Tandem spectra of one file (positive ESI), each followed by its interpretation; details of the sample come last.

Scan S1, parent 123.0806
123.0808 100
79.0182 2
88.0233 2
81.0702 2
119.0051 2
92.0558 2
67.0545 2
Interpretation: Ion formula C8H11O+; adduct and structure open. May be an in-source fragment. RT = 5.3 min

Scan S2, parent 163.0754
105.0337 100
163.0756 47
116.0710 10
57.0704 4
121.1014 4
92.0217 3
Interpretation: C10H11O2+; most likely C10H10O2 as [M+H]+. No structure assigned. RT = 4.3 min.
Candidates for C10H10O2 [M+H]+, with the chance of each: 1-hexa-1,3,5-triynoxybutan-2-ol, C#CC#CC#COCC(O)CC, p=0.28; 3-methyl-2,4-benzodioxepine, CC1OC=c2ccccc2=CO1, p=0.12; Allyl benzoate, C=CCOC(=O)c1ccccc1, p=0.11; other, p=0.49

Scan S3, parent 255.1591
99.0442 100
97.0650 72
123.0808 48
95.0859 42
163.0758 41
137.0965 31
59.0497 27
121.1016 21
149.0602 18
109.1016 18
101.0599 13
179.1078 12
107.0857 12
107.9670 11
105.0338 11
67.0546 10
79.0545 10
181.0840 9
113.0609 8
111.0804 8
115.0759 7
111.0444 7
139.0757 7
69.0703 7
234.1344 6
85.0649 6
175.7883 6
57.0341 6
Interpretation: C14H23O4+; most likely C14H22O4 as [M+H]+. No structure assigned. RT = 4.1 min

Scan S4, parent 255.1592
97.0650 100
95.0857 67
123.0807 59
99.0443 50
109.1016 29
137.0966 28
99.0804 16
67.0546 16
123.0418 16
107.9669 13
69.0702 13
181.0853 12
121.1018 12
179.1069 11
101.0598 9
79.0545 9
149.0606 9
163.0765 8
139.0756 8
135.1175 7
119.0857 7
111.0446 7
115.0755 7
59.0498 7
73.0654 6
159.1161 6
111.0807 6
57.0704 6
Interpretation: C14H23O4+; most likely C14H22O4 as [M+H]+. No structure assigned. RT = 4.3 min

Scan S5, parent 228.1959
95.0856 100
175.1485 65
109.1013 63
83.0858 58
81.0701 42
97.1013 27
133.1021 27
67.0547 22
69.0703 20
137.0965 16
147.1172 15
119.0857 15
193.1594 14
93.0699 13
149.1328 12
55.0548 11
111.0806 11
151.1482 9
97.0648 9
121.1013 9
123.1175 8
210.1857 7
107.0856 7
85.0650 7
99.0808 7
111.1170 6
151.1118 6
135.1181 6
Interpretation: Ion formula C13H26NO2+; adduct and structure open. RT = 4.3 min

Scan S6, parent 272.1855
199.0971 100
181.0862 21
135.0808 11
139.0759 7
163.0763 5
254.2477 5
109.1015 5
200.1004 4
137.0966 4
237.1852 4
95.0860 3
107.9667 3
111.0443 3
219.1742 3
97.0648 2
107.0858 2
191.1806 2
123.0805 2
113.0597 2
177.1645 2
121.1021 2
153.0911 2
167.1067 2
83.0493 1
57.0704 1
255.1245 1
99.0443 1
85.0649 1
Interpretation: C14H26NO4+; most likely C14H22O4 as [M+NH4]+. No structure assigned. RT = 4.7 min

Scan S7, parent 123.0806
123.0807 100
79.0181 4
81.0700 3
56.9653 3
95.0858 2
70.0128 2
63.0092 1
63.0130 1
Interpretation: Ion formula C8H11O+; adduct and structure open. RT = 5.6 min.
Candidates for C8H10O [M+H]+, with the chance of each: 6-methylbicyclo[2.2.1]hept-5-en-2-one, CC1=CC2CC(=O)C1C2, p=0.11; 3-methylbicyclo[2.2.1]hept-5-en-2-one, CC1C(=O)C2C=CC1C2, p=0.06; 5-methylidenebicyclo[2.2.1]heptan-2-one, C=C1CC2CC1CC2=O, p=0.05; other, p=0.78

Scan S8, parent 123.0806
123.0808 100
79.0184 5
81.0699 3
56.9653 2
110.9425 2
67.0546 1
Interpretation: C8H11O+; most likely C8H10O as [M+H]+. No structure assigned. RT = 5.0 min.
Candidates for C8H10O [M+H]+, with the chance of each: 4-Methylbenzyl alcohol, Cc1ccc(CO)cc1, p=0.32; Benzyl methyl ether, COCc1ccccc1, p=0.04; 3-methylbenzyl alcohol, Cc1cccc(CO)c1, p=0.04; other, p=0.60

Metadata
Source: Homo sapiens
Instrument: Q Exactive
Material: tooth crown (enamel and dentin)
Treatment: no bleaching (control)
Method: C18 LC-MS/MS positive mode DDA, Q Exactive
Title: phase 3 300 human teeth samples
Keywords: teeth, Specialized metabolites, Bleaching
